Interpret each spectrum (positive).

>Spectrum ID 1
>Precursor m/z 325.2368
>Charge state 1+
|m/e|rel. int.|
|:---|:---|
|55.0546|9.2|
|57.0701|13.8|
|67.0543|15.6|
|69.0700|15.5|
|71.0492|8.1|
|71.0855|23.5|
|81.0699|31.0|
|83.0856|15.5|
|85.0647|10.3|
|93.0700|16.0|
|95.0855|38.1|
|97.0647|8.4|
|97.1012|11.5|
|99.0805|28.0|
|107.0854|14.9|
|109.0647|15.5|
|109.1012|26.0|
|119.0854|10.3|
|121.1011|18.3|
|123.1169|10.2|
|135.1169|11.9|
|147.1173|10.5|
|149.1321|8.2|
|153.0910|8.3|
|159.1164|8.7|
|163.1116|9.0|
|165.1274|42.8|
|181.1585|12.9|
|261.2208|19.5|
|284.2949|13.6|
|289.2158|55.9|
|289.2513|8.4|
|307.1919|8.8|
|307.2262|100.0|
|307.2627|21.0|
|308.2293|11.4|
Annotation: Ion C19H33O4+, likely [M+H]+ of C19H32O4; structure open. Elutes at 6.3 min.
Fragment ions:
- 307.2262 = C19H31O3+
- 289.2158 = C19H29O2+
- 261.2208 = C18H29O+
- 181.1585 = C12H21O+
- 165.1274 = C11H17O+
- 163.1116 = C11H15O+
- 159.1164 = C12H15+
- 153.0910 = C9H13O2+
- 149.1321 = C11H17+
- 147.1173 = C11H15+
- 135.1169 = C10H15+
- 123.1169 = C9H15+
- 121.1011 = C9H13+
- 119.0854 = C9H11+
- 109.1012 = C8H13+
- 109.0647 = C7H9O+
- 107.0854 = C8H11+
- 99.0805 = C6H11O+
- 97.1012 = C7H13+
- 97.0647 = C6H9O+
- 95.0855 = C7H11+
- 93.0700 = C7H9+
- 85.0647 = C5H9O+
- 83.0856 = C6H11+
- 81.0699 = C6H9+
- 71.0855 = C5H11+
- 71.0492 = C4H7O+
- 69.0700 = C5H9+
- 67.0543 = C5H7+
- 57.0701 = C4H9+
- 55.0546 = C4H7+

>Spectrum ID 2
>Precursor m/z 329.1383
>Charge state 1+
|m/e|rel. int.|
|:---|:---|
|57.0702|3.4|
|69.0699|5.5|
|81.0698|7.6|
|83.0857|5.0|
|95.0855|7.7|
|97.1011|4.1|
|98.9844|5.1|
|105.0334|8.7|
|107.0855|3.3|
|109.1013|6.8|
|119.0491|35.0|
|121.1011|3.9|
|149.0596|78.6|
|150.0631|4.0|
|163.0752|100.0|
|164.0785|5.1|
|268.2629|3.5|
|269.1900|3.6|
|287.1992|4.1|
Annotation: Ion C19H21O5+, likely [M+H]+ of C19H20O5; structure open. Elutes at 6.3 min.
Fragment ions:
- 163.0752 = C10H11O2+
- 149.0596 = C9H9O2+
- 119.0491 = C8H7O+
- 109.1013 = C8H13+
- 105.0334 = C7H5O+
- 97.1011 = C7H13+
- 95.0855 = C7H11+
- 83.0857 = C6H11+
- 81.0698 = C6H9+
- 69.0699 = C5H9+

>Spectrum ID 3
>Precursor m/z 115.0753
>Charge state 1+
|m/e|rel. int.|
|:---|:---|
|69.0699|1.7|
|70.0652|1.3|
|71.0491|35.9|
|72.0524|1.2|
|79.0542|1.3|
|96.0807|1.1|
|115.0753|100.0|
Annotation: Composition C6H11O2+; not identified further. Elutes at 6.4 min.
Fragment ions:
- 115.0753 = precursor
- 71.0491 = C4H7O+
- 69.0699 = C5H9+

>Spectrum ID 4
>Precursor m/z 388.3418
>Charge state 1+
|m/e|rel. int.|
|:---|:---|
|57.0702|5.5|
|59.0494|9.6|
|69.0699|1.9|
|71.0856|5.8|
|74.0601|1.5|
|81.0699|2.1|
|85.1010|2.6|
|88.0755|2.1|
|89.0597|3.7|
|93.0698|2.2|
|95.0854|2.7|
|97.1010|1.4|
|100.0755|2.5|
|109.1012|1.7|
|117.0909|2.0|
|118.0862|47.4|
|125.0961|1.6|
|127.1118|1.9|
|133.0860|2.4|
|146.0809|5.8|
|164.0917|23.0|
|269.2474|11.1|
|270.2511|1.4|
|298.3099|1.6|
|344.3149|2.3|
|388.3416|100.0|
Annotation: Composition C22H46NO4+; not identified further. Elutes at 6.4 min.
Fragment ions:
- 388.3416 = precursor
- 344.3149 = C20H42NO3+
- 269.2474 = C17H33O2+
- 164.0917 = C6H14NO4+
- 146.0809 = C6H12NO3+
- 127.1118 = C8H15O+
- 118.0862 = C5H12NO2+
- 117.0909 = C6H13O2+
- 100.0755 = C5H10NO+
- 95.0854 = C7H11+
- 93.0698 = C7H9+
- 88.0755 = C4H10NO+
- 85.1010 = C6H13+
- 81.0699 = C6H9+
- 71.0856 = C5H11+
- 69.0699 = C5H9+
- 59.0494 = C3H7O+
- 57.0702 = C4H9+

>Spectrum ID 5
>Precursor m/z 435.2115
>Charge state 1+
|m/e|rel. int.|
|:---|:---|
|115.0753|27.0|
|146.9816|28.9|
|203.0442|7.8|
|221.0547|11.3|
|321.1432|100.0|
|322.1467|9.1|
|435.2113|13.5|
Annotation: Ion C18H37NaO8P+, likely [M+Na]+ of C18H37O8P; structure open. Elutes at 6.4 min.
Fragment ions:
- 435.2113 = precursor
- 321.1432 = C12H27NaO6P+
- 221.0547 = C6H15NaO5P+
- 203.0442 = C6H13NaO4P+
- 146.9816 = C2H5NaO4P+
- 115.0753 = C6H11O2+
Chance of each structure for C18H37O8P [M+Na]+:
- bis(2-butoxyethyl) 2-(4-oxobutoxy)ethyl phosphate, CCCCOCCOP(=O)(OCCOCCCC)OCCOCCCC=O, p=0.11
- CCCCOCCOP(=O)(OCCOCCCC)OCCOC(=O)CCC (in silico), p=0.08
- CCCCOCCOP(=O)(OCCOCCCC)OCCOC(=O)C(C)C (in silico), p=0.03
- not listed, p=0.78

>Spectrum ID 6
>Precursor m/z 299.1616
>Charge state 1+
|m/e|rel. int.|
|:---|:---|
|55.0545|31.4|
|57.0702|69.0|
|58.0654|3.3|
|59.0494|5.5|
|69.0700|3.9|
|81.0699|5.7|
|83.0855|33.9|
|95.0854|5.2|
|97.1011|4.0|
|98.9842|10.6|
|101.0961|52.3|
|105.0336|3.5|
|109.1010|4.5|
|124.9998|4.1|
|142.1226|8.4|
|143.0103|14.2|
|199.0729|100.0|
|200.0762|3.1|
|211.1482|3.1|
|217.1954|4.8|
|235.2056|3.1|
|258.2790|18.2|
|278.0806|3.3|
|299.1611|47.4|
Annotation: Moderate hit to Bis(2-butoxyethyl) hydrogen phosphate, CCCCOCCOP(=O)(O)OCCOCCCC; C12H27O6P as [M+H]+. The formula is firmer than the structure. Elutes at 6.4 min.
Fragment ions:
- 299.1611 = precursor
- 199.0729 = C6H16O5P+
- 143.0103 = C2H8O5P+
- 101.0961 = C6H13O+
- 98.9842 = H4O4P+
- 83.0855 = C6H11+
- 59.0494 = C3H7O+
- 57.0702 = C4H9+
- 55.0545 = C4H7+

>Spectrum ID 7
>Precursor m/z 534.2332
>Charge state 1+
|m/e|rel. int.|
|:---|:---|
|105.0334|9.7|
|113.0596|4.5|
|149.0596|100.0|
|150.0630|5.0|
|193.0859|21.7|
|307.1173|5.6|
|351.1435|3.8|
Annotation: Ion C27H36NO10+, likely [M+NH4]+ of C27H32O10; structure open. Class: Benzene and substituted derivatives. Elutes at 6.4 min.
Fragment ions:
- 307.1173 = C16H19O6+
- 193.0859 = C11H13O3+
- 149.0596 = C9H9O2+
- 113.0596 = C6H9O2+
- 105.0334 = C7H5O+
Chance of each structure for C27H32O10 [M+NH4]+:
- O=C(CCCC(=O)OCCOCCOC(=O)c1ccccc1)OCCOCCOC(=O)c1ccccc1 (in silico), p=0.20
- not listed, p=0.80

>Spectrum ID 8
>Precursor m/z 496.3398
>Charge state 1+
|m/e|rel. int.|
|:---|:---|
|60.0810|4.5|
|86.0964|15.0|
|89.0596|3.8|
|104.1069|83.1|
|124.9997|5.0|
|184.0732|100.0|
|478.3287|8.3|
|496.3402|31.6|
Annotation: Lipid: LPC 16:0 (C24H50NO7P, [M+H]+). The spectrum gives chain length, not branching or attachment site. Elutes at 6.4 min.
Fragment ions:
- 496.3402 = precursor
- 478.3287 = C24H49NO6P+
- 184.0732 = C5H15NO4P+
- 124.9997 = C2H6O4P+
- 104.1069 = C5H14NO+
- 86.0964 = C5H12N+
- 60.0810 = C3H10N+

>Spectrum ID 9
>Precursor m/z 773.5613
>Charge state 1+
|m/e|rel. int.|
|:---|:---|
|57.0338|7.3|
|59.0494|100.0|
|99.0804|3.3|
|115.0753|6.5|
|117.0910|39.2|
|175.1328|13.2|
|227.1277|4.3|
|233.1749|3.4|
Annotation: Composition C39H81O14+; not identified further. Elutes at 6.4 min.
Fragment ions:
- 227.1277 = C12H19O4+
- 175.1328 = C9H19O3+
- 117.0910 = C6H13O2+
- 115.0753 = C6H11O2+
- 59.0494 = C3H7O+
- 57.0338 = C3H5O+

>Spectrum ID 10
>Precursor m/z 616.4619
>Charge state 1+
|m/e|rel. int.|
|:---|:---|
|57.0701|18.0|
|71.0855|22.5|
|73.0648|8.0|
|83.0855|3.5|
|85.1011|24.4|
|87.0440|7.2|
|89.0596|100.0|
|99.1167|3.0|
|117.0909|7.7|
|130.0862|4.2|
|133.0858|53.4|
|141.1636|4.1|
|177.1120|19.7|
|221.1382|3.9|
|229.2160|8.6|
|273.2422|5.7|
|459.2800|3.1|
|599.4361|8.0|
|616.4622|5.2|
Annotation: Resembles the [M+NH4]+ spectrum of Polidocanol (CCCCCCCCCCCCOCCOCCOCCOCCOCCOCCOCCOCCOCCO, m/z 600.4681); the precursor differs by +O. So [M+NH4]+ of C30H62O11. Most simply an extra oxygen (hydroxylated or oxidized form), position undetermined. Treat the relationship as a lead only. Elutes at 6.5 min.
Fragment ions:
- 616.4622 = precursor
- 599.4361 = C30H63O11+
- 273.2422 = C16H33O3+
- 229.2160 = C14H29O2+
- 221.1382 = C10H21O5+
- 177.1120 = C8H17O4+
- 133.0858 = C6H13O3+
- 117.0909 = C6H13O2+
- 99.1167 = C7H15+
- 89.0596 = C4H9O2+
- 87.0440 = C4H7O2+
- 85.1011 = C6H13+
- 83.0855 = C6H11+
- 73.0648 = C4H9O+
- 71.0855 = C5H11+
- 57.0701 = C4H9+

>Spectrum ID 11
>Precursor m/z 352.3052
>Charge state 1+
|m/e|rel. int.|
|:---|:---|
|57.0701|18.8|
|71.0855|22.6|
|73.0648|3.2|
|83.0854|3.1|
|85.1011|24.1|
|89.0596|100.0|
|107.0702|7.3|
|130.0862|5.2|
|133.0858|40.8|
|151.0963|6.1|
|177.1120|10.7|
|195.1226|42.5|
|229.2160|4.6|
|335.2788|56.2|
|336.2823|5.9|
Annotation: Ion C18H42NO5+, likely [M+NH4]+ of C18H38O5; structure open. Elutes at 6.5 min.
Fragment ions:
- 335.2788 = C18H39O5+
- 195.1226 = C8H19O5+
- 151.0963 = C6H15O4+
- 107.0702 = C4H11O3+
- 85.1011 = C6H13+
- 71.0855 = C5H11+
- 57.0701 = C4H9+
Chance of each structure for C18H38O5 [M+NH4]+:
- 2-[2-[2-(2-decoxyethoxy)ethoxy]ethoxy]ethanol, CCCCCCCCCCOCCOCCOCCOCCO, p=0.37
- 2-[2-[2-[2-(8-methylnonoxy)ethoxy]ethoxy]ethoxy]ethanol, CC(C)CCCCCCCOCCOCCOCCOCCO, p=0.05
- not listed, p=0.58

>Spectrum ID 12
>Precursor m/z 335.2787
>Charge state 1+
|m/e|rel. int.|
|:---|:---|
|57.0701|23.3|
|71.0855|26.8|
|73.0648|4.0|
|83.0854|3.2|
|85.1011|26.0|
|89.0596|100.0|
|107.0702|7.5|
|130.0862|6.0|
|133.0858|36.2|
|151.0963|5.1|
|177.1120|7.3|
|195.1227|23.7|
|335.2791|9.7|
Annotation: Composition C18H39O5+; not identified further. Elutes at 6.5 min.
Fragment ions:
- 335.2791 = precursor
- 195.1227 = C8H19O5+
- 151.0963 = C6H15O4+
- 107.0702 = C4H11O3+
- 85.1011 = C6H13+
- 71.0855 = C5H11+
- 57.0701 = C4H9+

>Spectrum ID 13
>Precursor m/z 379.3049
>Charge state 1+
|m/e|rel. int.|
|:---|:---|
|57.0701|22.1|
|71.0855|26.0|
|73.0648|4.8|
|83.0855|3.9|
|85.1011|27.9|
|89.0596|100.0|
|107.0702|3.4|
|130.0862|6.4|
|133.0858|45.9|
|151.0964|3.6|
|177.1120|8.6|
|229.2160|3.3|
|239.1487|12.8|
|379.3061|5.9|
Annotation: Composition C20H43O6+; not identified further. Elutes at 6.5 min.
Fragment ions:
- 379.3061 = precursor
- 239.1487 = C10H23O6+
- 177.1120 = C8H17O4+
- 133.0858 = C6H13O3+
- 89.0596 = C4H9O2+
- 85.1011 = C6H13+
- 73.0648 = C4H9O+
- 71.0855 = C5H11+
- 57.0701 = C4H9+

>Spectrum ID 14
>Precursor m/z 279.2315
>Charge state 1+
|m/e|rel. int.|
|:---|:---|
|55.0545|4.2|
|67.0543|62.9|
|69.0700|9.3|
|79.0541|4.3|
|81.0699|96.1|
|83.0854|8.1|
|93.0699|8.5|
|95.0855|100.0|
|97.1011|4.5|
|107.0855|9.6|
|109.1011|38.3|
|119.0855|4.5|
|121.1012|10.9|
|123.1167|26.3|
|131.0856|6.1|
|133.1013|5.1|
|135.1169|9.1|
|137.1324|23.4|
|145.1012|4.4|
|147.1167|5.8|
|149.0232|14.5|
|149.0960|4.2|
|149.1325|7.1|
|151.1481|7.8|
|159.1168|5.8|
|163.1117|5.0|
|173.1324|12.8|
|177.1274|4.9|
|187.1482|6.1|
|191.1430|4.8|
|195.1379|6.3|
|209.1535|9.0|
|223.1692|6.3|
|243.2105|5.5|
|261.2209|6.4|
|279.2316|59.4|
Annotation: Composition C18H31O2+; not identified further. Elutes at 6.5 min.
Fragment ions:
- 279.2316 = precursor
- 261.2209 = C18H29O+
- 243.2105 = C18H27+
- 223.1692 = C14H23O2+
- 209.1535 = C13H21O2+
- 195.1379 = C12H19O2+
- 191.1430 = C13H19O+
- 177.1274 = C12H17O+
- 163.1117 = C11H15O+
- 151.1481 = C11H19+
- 149.1325 = C11H17+
- 149.0960 = C10H13O+
- 147.1167 = C11H15+
- 145.1012 = C11H13+
- 137.1324 = C10H17+
- 135.1169 = C10H15+
- 133.1013 = C10H13+
- 131.0856 = C10H11+
- 123.1167 = C9H15+
- 121.1012 = C9H13+
- 119.0855 = C9H11+
- 109.1011 = C8H13+
- 107.0855 = C8H11+
- 97.1011 = C7H13+
- 95.0855 = C7H11+
- 93.0699 = C7H9+
- 83.0854 = C6H11+
- 81.0699 = C6H9+
- 79.0541 = C6H7+
- 69.0700 = C5H9+
- 67.0543 = C5H7+
- 55.0545 = C4H7+

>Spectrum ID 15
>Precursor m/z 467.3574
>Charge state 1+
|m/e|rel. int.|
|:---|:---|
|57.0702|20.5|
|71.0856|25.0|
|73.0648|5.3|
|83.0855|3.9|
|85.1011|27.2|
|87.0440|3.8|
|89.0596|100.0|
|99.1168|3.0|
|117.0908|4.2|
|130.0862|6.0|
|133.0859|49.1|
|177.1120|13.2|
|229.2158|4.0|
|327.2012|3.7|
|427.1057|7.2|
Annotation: Ion C24H51O8+, likely [M+H]+ of C24H50O8; structure open. Elutes at 6.5 min.
Fragment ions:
- 229.2158 = C14H29O2+
- 177.1120 = C8H17O4+
- 133.0859 = C6H13O3+
- 117.0908 = C6H13O2+
- 89.0596 = C4H9O2+
- 85.1011 = C6H13+
- 73.0648 = C4H9O+
- 71.0856 = C5H11+
- 57.0702 = C4H9+
Chance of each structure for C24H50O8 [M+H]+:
- CCCCCCCCCCOCCOCCOCCOCCOCCOCCOCCO, p=0.47
- not listed, p=0.53

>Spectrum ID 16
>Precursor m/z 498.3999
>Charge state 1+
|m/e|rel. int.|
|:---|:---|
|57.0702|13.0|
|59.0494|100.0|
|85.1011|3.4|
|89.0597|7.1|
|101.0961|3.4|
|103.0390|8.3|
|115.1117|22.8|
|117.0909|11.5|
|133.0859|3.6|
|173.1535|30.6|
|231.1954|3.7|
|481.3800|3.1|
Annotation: Ion C25H56NO8+, likely [M+NH4]+ of C25H52O8; structure open. Elutes at 6.6 min.
Fragment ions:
- 173.1535 = C10H21O2+
- 117.0909 = C6H13O2+
- 115.1117 = C7H15O+
- 103.0390 = C4H7O3+
- 89.0597 = C4H9O2+
- 59.0494 = C3H7O+
- 57.0702 = C4H9+
Chance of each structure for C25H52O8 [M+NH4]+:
- CCCCOCC(C)OCC(C)OCC(C)OCC(C)OCC(C)OCC(C)OCC(C)O, p=0.36
- CCCCOC(C)COC(C)COC(C)COC(C)COC(C)COC(C)COC(C)CO, p=0.07
- CCC(C)OCC(C)OCC(C)OCC(C)OCC(C)OCC(C)OCC(C)OCC(C)O, p=0.05
- CC(C)COC(C)COC(C)COC(C)COC(C)COC(C)COC(C)COC(C)CO, p=0.04
- not listed, p=0.48

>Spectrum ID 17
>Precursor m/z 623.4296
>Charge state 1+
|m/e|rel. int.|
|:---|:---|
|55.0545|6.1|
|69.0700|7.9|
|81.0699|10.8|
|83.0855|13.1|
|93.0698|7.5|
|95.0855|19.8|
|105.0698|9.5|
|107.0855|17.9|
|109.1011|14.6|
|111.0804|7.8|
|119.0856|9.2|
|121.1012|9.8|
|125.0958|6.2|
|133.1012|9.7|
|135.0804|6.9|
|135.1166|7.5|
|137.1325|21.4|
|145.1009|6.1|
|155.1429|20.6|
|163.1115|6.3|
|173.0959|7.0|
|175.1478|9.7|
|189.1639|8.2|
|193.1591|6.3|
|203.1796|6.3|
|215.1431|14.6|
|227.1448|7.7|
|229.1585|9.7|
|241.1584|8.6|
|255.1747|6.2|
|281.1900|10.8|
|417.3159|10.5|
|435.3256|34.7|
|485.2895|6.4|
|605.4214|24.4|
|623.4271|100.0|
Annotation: Composition C39H59O6+; not identified further. Elutes at 6.6 min.
Fragment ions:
- 623.4271 = precursor
- 605.4214 = C39H57O5+
- 485.2895 = C29H41O6+
- 435.3256 = C30H43O2+
- 417.3159 = C30H41O+
- 281.1900 = C20H25O+
- 255.1747 = C18H23O+
- 241.1584 = C17H21O+
- 229.1585 = C16H21O+
- 215.1431 = C15H19O+
- 203.1796 = C15H23+
- 193.1591 = C13H21O+
- 189.1639 = C14H21+
- 175.1478 = C13H19+
- 173.0959 = C12H13O+
- 163.1115 = C11H15O+
- 155.1429 = C10H19O+
- 145.1009 = C11H13+
- 137.1325 = C10H17+
- 135.1166 = C10H15+
- 135.0804 = C9H11O+
- 133.1012 = C10H13+
- 125.0958 = C8H13O+
- 121.1012 = C9H13+
- 119.0856 = C9H11+
- 111.0804 = C7H11O+
- 109.1011 = C8H13+
- 107.0855 = C8H11+
- 105.0698 = C8H9+
- 95.0855 = C7H11+
- 93.0698 = C7H9+
- 83.0855 = C6H11+
- 81.0699 = C6H9+
- 69.0700 = C5H9+
- 55.0545 = C4H7+

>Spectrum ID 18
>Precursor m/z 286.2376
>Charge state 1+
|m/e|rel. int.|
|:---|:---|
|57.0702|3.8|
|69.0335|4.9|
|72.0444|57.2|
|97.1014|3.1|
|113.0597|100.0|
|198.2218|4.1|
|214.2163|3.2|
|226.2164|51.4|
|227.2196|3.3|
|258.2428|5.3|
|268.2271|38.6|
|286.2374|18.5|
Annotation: Composition C16H32NO3+; not identified further. Elutes at 6.6 min.
Fragment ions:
- 286.2374 = precursor
- 268.2271 = C16H30NO2+
- 258.2428 = C15H32NO2+
- 226.2164 = C14H28NO+
- 198.2218 = C13H28N+
- 113.0597 = C6H9O2+
- 72.0444 = C3H6NO+
- 69.0335 = C4H5O+

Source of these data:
Source given for the study: built environment
Instrument: Q Exactive
Sample metadata: extract: 50% ethanol; material: concrete surface swab; surface location: floor_lab; setting: research building; method: C18 positive ESI Q Exactive Plus
Project: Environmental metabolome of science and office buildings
Keywords: built environment
